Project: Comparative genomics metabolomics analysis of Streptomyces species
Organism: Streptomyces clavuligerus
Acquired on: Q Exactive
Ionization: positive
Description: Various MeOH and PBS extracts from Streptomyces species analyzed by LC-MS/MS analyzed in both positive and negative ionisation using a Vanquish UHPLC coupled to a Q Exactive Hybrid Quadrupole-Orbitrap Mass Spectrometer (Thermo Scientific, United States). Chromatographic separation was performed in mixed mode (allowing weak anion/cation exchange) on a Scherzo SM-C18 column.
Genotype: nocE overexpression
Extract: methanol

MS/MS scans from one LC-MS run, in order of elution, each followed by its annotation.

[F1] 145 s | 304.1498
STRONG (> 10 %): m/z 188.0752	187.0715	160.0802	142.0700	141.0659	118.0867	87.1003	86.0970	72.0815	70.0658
C12H22N3O6+; most likely C12H21N3O6 as [M+H]+. No structure assigned.
Assigned peaks: 187.0715 C7H11N2O4+; 141.0659 C6H9N2O2+; 118.0867 C5H12NO2+; 86.0970 C5H12N+; 72.0815 C4H10N+; 70.0658 C4H8N+

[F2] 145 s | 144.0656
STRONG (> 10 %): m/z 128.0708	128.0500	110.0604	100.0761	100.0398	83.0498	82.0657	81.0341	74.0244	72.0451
Ion formula C6H10NO3+; adduct and structure open.
Assigned peaks: 100.0761 C5H10NO+; 100.0398 C4H6NO2+; 83.0498 C5H7O+; 82.0657 C5H8N+; 81.0341 C5H5O+; 74.0244 C2H4NO2+; 72.0451 C3H6NO+

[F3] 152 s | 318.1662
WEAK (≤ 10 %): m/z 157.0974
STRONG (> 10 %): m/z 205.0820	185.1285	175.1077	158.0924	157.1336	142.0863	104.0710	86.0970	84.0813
C13H24N3O6+; most likely C13H23N3O6 as [M+H]+. No structure assigned.
Assigned peaks: 205.0820 C7H13N2O5+; 185.1285 C9H17N2O2+; 175.1077 C7H15N2O3+; 158.0924 C6H12N3O2+; 157.1336 C8H17N2O+; 157.0974 C7H13N2O2+; 142.0863 C7H12NO2+; 104.0710 C4H10NO2+; 86.0970 C5H12N+; 84.0813 C5H10N+

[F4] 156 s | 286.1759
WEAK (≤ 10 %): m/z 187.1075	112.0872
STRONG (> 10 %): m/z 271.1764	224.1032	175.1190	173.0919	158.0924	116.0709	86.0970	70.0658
C13H24N3O4+; most likely C13H23N3O4 as [M+H]+. No structure assigned.
Assigned peaks: 224.1032 C10H14N3O3+; 187.1075 C8H15N2O3+; 173.0919 C7H13N2O3+; 158.0924 C6H12N3O2+; 116.0709 C5H10NO2+; 112.0872 C5H10N3+; 86.0970 C5H12N+; 70.0658 C4H8N+

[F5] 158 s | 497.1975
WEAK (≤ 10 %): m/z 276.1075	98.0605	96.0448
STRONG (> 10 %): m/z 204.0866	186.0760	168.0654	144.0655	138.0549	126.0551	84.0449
Neutral formula C19H32N2O13 ([M+H]+); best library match (NAG)(NAM)-None, SMILES CC(=O)NC1C(OC2C(CO)OC(O)C(NC(C)=O)C2OC(C)C(=O)O)OC(CO)C(O)C1O.
Assigned peaks: 276.1075 C11H18NO7+; 204.0866 C8H14NO5+ HexNAc oxonium; 186.0760 C8H12NO4+; 168.0654 C8H10NO3+; 144.0655 C6H10NO3+; 138.0549 C7H8NO2+; 126.0551 C6H8NO2+; 98.0605 C5H8NO+; 84.0449 C4H6NO+

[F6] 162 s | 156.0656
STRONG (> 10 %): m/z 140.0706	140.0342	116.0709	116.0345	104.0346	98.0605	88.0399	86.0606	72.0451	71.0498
Ion formula C7H10NO3+; adduct and structure open.
Assigned peaks: 140.0342 C6H6NO3+; 116.0345 C4H6NO3+; 104.0346 C3H6NO3+; 98.0605 C5H8NO+; 88.0399 C3H6NO2+; 86.0606 C4H8NO+; 72.0451 C3H6NO+; 71.0498 C4H7O+

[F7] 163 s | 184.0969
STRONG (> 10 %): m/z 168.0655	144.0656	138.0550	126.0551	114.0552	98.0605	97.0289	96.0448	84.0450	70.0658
Ion formula C9H14NO3+; adduct and structure open.
Assigned peaks: 168.0655 C8H10NO3+; 144.0656 C6H10NO3+; 138.0550 C7H8NO2+; 126.0551 C6H8NO2+; 114.0552 C5H8NO2+; 98.0605 C5H8NO+; 97.0289 C5H5O2+; 96.0448 C5H6NO+; 84.0450 C4H6NO+; 70.0658 C4H8N+

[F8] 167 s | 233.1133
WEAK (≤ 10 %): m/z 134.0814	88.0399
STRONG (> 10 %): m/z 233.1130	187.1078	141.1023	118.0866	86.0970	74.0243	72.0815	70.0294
C9H17N2O5+; most likely C9H16N2O5 as [M+H]+. No structure assigned.
Ranked candidates for C9H16N2O5 [M+H]+: CC(C)C(NC(=O)CC(N)C(=O)O)C(=O)O 46%; Aspartyl-Valine, CC(C)C(NC(=O)C(N)CC(=O)O)C(=O)O 17%; something else 37%
Assigned peaks: 233.1130 precursor; 187.1078 C8H15N2O3+; 141.1023 C7H13N2O+; 134.0814 C5H12NO3+; 118.0866 C5H12NO2+; 88.0399 C3H6NO2+; 86.0970 C5H12N+; 74.0243 C2H4NO2+; 72.0815 C4H10N+; 70.0294 C3H4NO+

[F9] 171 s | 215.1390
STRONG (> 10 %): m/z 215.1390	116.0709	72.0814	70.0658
Ion formula C10H19N2O3+; adduct and structure open.
Assigned peaks: 215.1390 precursor; 116.0709 C5H10NO2+; 72.0814 C4H10N+; 70.0658 C4H8N+

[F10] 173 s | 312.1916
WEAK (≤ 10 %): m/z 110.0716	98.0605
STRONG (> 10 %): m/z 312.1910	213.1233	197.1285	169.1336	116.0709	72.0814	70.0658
Putatively Val-pro-pro (C15H25N3O4, [M+H]+): CC(C)C(N)C(=O)N1CCCC1C(=O)N1CCCC1C(=O)O.
Assigned peaks: 312.1910 precursor; 213.1233 C10H17N2O3+; 197.1285 C10H17N2O2+; 169.1336 C9H17N2O+; 116.0709 C5H10NO2+; 72.0814 C4H10N+ valine immonium; 70.0658 C4H8N+ pyrrolinium (proline/pyrrolidine immonium)

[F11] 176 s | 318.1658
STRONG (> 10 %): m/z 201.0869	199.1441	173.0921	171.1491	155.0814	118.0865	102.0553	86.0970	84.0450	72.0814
C13H24N3O6+; most likely C13H23N3O6 as [M+H]+. No structure assigned.
Ranked candidates for C13H23N3O6 [M+H]+: Ala-Glu-Val, CC(N)C(=O)NC(CCC(=O)O)C(=O)NC(C(=O)O)C(C)C 32%; something else 68%
Assigned peaks: 201.0869 C8H13N2O4+; 199.1441 C10H19N2O2+; 173.0921 C7H13N2O3+; 171.1491 C9H19N2O+; 155.0814 C7H11N2O2+; 118.0865 C5H12NO2+; 102.0553 C4H8NO2+; 86.0970 C5H12N+; 84.0450 C4H6NO+; 72.0814 C4H10N+

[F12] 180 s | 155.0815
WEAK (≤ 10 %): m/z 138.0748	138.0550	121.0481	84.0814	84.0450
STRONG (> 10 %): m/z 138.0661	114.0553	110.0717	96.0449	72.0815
Ion formula C7H11N2O2+; adduct and structure open.
Assigned peaks: 138.0550 C7H8NO2+; 114.0553 C5H8NO2+; 96.0449 C5H6NO+; 84.0814 C5H10N+; 84.0450 C4H6NO+; 72.0815 C4H10N+

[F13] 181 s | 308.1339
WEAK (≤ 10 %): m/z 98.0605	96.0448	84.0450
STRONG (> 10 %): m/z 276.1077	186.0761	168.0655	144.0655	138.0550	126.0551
C12H22NO8+; most likely C12H21NO8 as [M+H]+. No structure assigned.
Ranked candidates for C12H21NO8 [M+H]+: COC1OC(CO)C(O)C(OC(C)C(=O)O)C1NC(C)=O 47%; something else 53%
Assigned peaks: 276.1077 C11H18NO7+; 186.0761 C8H12NO4+; 168.0655 C8H10NO3+; 144.0655 C6H10NO3+; 138.0550 C7H8NO2+; 126.0551 C6H8NO2+; 98.0605 C5H8NO+; 96.0448 C5H6NO+; 84.0450 C4H6NO+

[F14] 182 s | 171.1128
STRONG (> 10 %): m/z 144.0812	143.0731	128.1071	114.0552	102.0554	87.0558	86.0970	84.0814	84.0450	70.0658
Ion formula C8H15N2O2+; adduct and structure open.
Assigned peaks: 128.1071 C7H14NO+; 114.0552 C5H8NO2+; 102.0554 C4H8NO2+; 87.0558 C3H7N2O+; 86.0970 C5H12N+; 84.0814 C5H10N+; 84.0450 C4H6NO+; 70.0658 C4H8N+

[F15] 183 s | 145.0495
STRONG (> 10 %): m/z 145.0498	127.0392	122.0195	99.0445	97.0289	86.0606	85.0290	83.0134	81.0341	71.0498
Ion formula C6H9O4+; adduct and structure open.
Assigned peaks: 145.0498 precursor; 127.0392 C6H7O3+; 99.0445 C5H7O2+; 97.0289 C5H5O2+; 85.0290 C4H5O2+; 83.0134 C4H3O2+; 81.0341 C5H5O+; 71.0498 C4H7O+

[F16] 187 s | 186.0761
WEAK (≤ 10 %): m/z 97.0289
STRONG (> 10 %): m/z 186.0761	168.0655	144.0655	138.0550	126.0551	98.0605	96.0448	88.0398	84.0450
Ion formula C8H12NO4+; adduct and structure open.
Ranked candidates: N-acetylglucosamine, CC(=O)NC1C(O)OC(CO)C(O)C1O as [M+H-2H2O]+ 30%; N-Acetyl-D-Mannosamine, CC(=O)NC(C=O)C(O)C(O)C(O)CO as [M+H-2H2O]+ 13%; CC(=O)NC1C2OCC(O2)C(O)C1O as [M+H-H2O]+ 9%; 2-Acetamidoglucal, CC(=O)NC1=COC(CO)C(O)C1O as [M+H-H2O]+ 8%; CC(=O)NC1=CC(O)C(CO)OC1O as [M+H-H2O]+ 6%; something else 34%
Assigned peaks: 186.0761 precursor; 168.0655 C8H10NO3+; 144.0655 C6H10NO3+; 138.0550 C7H8NO2+; 126.0551 C6H8NO2+; 98.0605 C5H8NO+; 97.0289 C5H5O2+; 96.0448 C5H6NO+; 88.0398 C3H6NO2+; 84.0450 C4H6NO+

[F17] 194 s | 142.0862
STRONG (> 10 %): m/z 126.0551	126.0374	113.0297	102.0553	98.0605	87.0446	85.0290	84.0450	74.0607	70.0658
Ion formula C7H12NO2+; adduct and structure open.
Assigned peaks: 126.0551 C6H8NO2+; 102.0553 C4H8NO2+; 98.0605 C5H8NO+; 87.0446 C4H7O2+; 85.0290 C4H5O2+; 84.0450 C4H6NO+; 74.0607 C3H8NO+; 70.0658 C4H8N+

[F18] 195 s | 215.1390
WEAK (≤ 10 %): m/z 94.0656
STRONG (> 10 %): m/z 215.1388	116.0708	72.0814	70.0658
Ion formula C10H19N2O3+; adduct and structure open.
Assigned peaks: 215.1388 precursor; 116.0708 C5H10NO2+; 94.0656 C6H8N+; 72.0814 C4H10N+; 70.0658 C4H8N+

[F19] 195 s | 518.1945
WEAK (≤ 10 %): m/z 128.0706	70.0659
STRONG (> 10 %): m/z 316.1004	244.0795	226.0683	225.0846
No annotation.

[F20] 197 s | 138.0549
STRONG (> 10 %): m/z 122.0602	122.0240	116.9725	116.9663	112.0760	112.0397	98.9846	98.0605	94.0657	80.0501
Ion formula C7H8NO2+; adduct and structure open. May be an in-source fragment.
Assigned peaks: 122.0240 C6H4NO2+; 112.0397 C5H6NO2+; 94.0657 C6H8N+; 80.0501 C5H6N+

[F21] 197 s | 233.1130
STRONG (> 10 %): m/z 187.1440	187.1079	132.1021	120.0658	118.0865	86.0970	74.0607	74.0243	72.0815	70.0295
C9H17N2O5+; most likely C9H16N2O5 as [M+H]+. No structure assigned.
Assigned peaks: 187.1079 C8H15N2O3+; 132.1021 C6H14NO2+; 120.0658 C4H10NO3+; 118.0865 C5H12NO2+; 86.0970 C5H12N+; 74.0607 C3H8NO+; 74.0243 C2H4NO2+; 72.0815 C4H10N+; 70.0295 C3H4NO+

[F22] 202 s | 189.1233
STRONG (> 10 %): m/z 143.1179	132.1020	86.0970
C8H17N2O3+; most likely C8H16N2O3 as [M+H]+. No structure assigned.
Ranked candidates for C8H16N2O3 [M+H]+: Gly-Ile, CCC(C)C(NC(=O)CN)C(=O)O 16%; Gly-Leu, CC(C)CC(NC(=O)CN)C(=O)O 12%; something else 72%
Assigned peaks: 143.1179 C7H15N2O+; 132.1020 C6H14NO2+; 86.0970 C5H12N+

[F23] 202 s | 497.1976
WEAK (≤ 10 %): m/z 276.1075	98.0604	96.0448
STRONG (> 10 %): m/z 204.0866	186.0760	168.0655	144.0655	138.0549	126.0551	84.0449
(NAG)(NAM)-None, C19H32N2O13, [M+H]+, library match (level 2). SMILES CC(=O)NC1C(OC2C(CO)OC(O)C(NC(C)=O)C2OC(C)C(=O)O)OC(CO)C(O)C1O.
Assigned peaks: 276.1075 C11H18NO7+; 204.0866 C8H14NO5+ HexNAc oxonium; 186.0760 C8H12NO4+; 168.0655 C8H10NO3+; 144.0655 C6H10NO3+; 138.0549 C7H8NO2+; 126.0551 C6H8NO2+; 98.0604 C5H8NO+; 84.0449 C4H6NO+

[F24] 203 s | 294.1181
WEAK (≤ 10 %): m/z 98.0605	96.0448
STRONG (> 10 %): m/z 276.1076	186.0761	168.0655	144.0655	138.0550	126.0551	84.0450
[M+H]+, C11H19NO8, CC(=O)NC1C(O)OC(CO)C(O)C1OC(C)C(=O)O, N-Acetylmuramic Acid [level 2].
Assigned peaks: 276.1076 C11H18NO7+; 186.0761 C8H12NO4+; 168.0655 C8H10NO3+; 144.0655 C6H10NO3+; 138.0550 C7H8NO2+; 126.0551 C6H8NO2+; 98.0605 C5H8NO+; 96.0448 C5H6NO+; 84.0450 C4H6NO+

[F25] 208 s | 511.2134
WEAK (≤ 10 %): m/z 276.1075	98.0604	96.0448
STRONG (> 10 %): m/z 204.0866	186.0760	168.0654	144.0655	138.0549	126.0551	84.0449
Ion formula C20H35N2O13+; adduct and structure open.
Assigned peaks: 276.1075 C11H18NO7+; 204.0866 C8H14NO5+; 186.0760 C8H12NO4+; 168.0654 C8H10NO3+; 144.0655 C6H10NO3+; 138.0549 C7H8NO2+; 126.0551 C6H8NO2+; 98.0604 C5H8NO+; 96.0448 C5H6NO+; 84.0449 C4H6NO+

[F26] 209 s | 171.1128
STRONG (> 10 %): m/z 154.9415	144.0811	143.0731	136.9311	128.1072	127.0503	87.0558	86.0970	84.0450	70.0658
Ion formula C8H15N2O2+; adduct and structure open.
Assigned peaks: 128.1072 C7H14NO+; 127.0503 C5H7N2O2+; 87.0558 C3H7N2O+; 86.0970 C5H12N+; 84.0450 C4H6NO+; 70.0658 C4H8N+

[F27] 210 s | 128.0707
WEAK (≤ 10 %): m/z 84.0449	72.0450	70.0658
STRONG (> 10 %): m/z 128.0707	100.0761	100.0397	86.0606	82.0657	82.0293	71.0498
Ion formula C6H10NO2+; adduct and structure open.
Assigned peaks: 128.0707 precursor; 100.0761 C5H10NO+; 100.0397 C4H6NO2+; 86.0606 C4H8NO+; 84.0449 C4H6NO+; 82.0657 C5H8N+; 82.0293 C4H4NO+; 72.0450 C3H6NO+; 71.0498 C4H7O+; 70.0658 C4H8N+

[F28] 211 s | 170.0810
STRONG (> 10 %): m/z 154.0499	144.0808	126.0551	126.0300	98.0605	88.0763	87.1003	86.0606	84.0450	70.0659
Ion formula C8H12NO3+; adduct and structure open.
Assigned peaks: 154.0499 C7H8NO3+; 126.0551 C6H8NO2+; 98.0605 C5H8NO+; 88.0763 C4H10NO+; 86.0606 C4H8NO+; 84.0450 C4H6NO+; 70.0659 C4H8N+

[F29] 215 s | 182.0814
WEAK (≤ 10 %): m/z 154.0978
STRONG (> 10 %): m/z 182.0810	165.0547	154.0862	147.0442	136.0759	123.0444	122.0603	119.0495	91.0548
Ion formula C9H12NO3+; adduct and structure open. Class: Carboxylic acids and derivatives.
Assigned peaks: 182.0810 precursor; 165.0547 C9H9O3+; 154.0862 C8H12NO2+; 147.0442 C9H7O2+; 136.0759 C8H10NO+; 123.0444 C7H7O2+; 122.0603 C7H8NO+; 119.0495 C8H7O+; 91.0548 C7H7+

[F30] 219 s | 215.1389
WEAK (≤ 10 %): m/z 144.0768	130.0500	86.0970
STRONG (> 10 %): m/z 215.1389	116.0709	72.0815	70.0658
Putatively Valylproline (C10H18N2O3, [M+H]+): CC(C)C(N)C(=O)N1CCCC1C(=O)O.
Assigned peaks: 215.1389 precursor; 116.0709 C5H10NO2+; 86.0970 C5H12N+; 72.0815 C4H10N+ valine immonium; 70.0658 C4H8N+ pyrrolinium (proline/pyrrolidine immonium)

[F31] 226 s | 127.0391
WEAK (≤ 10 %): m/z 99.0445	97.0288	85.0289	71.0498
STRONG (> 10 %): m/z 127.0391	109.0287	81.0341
Ion formula C6H7O3+; adduct and structure open.
Assigned peaks: 127.0391 precursor; 109.0287 C6H5O2+; 99.0445 C5H7O2+; 97.0288 C5H5O2+; 85.0289 C4H5O2+; 81.0341 C5H5O+; 71.0498 C4H7O+

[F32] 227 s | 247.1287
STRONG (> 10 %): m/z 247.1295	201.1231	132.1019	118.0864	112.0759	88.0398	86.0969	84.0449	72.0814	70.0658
C10H19N2O5+; most likely C10H18N2O5 as [M+H]+. No structure assigned.
Ranked candidates for C10H18N2O5 [M+H]+: gamma-glutamylvaline, CC(C)C(NC(=O)CCC(N)C(=O)O)C(=O)O 25%; H-glu-val-oh, CC(C)C(NC(=O)C(N)CCC(=O)O)C(=O)O 7%; Asp-Ile, CCC(C)C(NC(=O)C(N)CC(=O)O)C(=O)O 5%; 2-amino-5-[[(1S)-1-carboxybutyl]amino]-5-oxopentanoic acid, CCCC(NC(=O)CCC(N)C(=O)O)C(=O)O 4%; something else 59%
Assigned peaks: 247.1295 precursor; 201.1231 C9H17N2O3+; 132.1019 C6H14NO2+; 118.0864 C5H12NO2+; 112.0759 C6H10NO+; 88.0398 C3H6NO2+; 86.0969 C5H12N+; 84.0449 C4H6NO+; 72.0814 C4H10N+; 70.0658 C4H8N+

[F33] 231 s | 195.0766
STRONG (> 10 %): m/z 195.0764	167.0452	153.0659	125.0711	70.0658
Ion formula C9H11N2O3+; adduct and structure open.
Ranked candidates for C9H12N2O4 [M+H-H2O]+: O=C(O)CC1NC(=O)C2CCCN2C1=O 26%; something else 74%
Assigned peaks: 195.0764 precursor; 167.0452 C7H7N2O3+; 153.0659 C7H9N2O2+; 125.0711 C6H9N2O+; 70.0658 C4H8N+

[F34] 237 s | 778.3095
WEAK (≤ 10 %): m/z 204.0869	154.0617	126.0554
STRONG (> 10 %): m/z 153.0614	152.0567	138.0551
No annotation.

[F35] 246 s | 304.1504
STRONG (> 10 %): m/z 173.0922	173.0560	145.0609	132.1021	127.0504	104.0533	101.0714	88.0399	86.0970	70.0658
C12H22N3O6+; most likely C12H21N3O6 as [M+H]+. No structure assigned.
Ranked candidates for C12H21N3O6 [M+H]+: Gly-Asp-Ile, CCC(C)C(NC(=O)C(CC(=O)O)NC(=O)CN)C(=O)O 9%; Gly-Asp-Leu, CC(C)CC(NC(=O)C(CC(=O)O)NC(=O)CN)C(=O)O 7%; something else 84%
Assigned peaks: 173.0922 C7H13N2O3+; 173.0560 C6H9N2O4+; 145.0609 C5H9N2O3+; 132.1021 C6H14NO2+; 127.0504 C5H7N2O2+; 101.0714 C4H9N2O+; 88.0399 C3H6NO2+; 86.0970 C5H12N+; 70.0658 C4H8N+

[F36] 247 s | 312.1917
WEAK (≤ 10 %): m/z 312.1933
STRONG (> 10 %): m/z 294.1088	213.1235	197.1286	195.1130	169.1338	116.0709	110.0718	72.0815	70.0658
Val-pro-pro, CC(C)C(N)C(=O)N1CCCC1C(=O)N1CCCC1C(=O)O or a close isomer (C15H25N3O4, [M+H]+). Class: Polypeptides.
Ranked candidates for C15H25N3O4 [M+H]+: Val-pro-pro, CC(C)C(N)C(=O)N1CCCC1C(=O)N1CCCC1C(=O)O 94%; something else 6%
Assigned peaks: 312.1933 precursor; 213.1235 C10H17N2O3+; 197.1286 C10H17N2O2+; 195.1130 C10H15N2O2+; 169.1338 C9H17N2O+; 116.0709 C5H10NO2+; 110.0718 C5H8N3+; 72.0815 C4H10N+; 70.0658 C4H8N+

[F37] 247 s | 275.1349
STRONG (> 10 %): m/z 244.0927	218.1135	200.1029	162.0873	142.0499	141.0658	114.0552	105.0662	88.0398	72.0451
C10H19N4O5+; most likely C10H18N4O5 as [M+H]+. No structure assigned.
Assigned peaks: 244.0927 C9H14N3O5+; 218.1135 C8H16N3O4+; 200.1029 C8H14N3O3+; 162.0873 C5H12N3O3+; 142.0499 C6H8NO3+; 141.0658 C6H9N2O2+; 114.0552 C5H8NO2+; 105.0662 C3H9N2O2+; 88.0398 C3H6NO2+; 72.0451 C3H6NO+

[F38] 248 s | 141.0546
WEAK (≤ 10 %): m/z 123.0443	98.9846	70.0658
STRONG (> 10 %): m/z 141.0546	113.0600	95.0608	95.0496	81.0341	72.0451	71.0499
Ion formula C7H9O3+; adduct and structure open.
Assigned peaks: 141.0546 precursor; 123.0443 C7H7O2+; 113.0600 C6H9O2+; 95.0496 C6H7O+; 81.0341 C5H5O+; 71.0499 C4H7O+
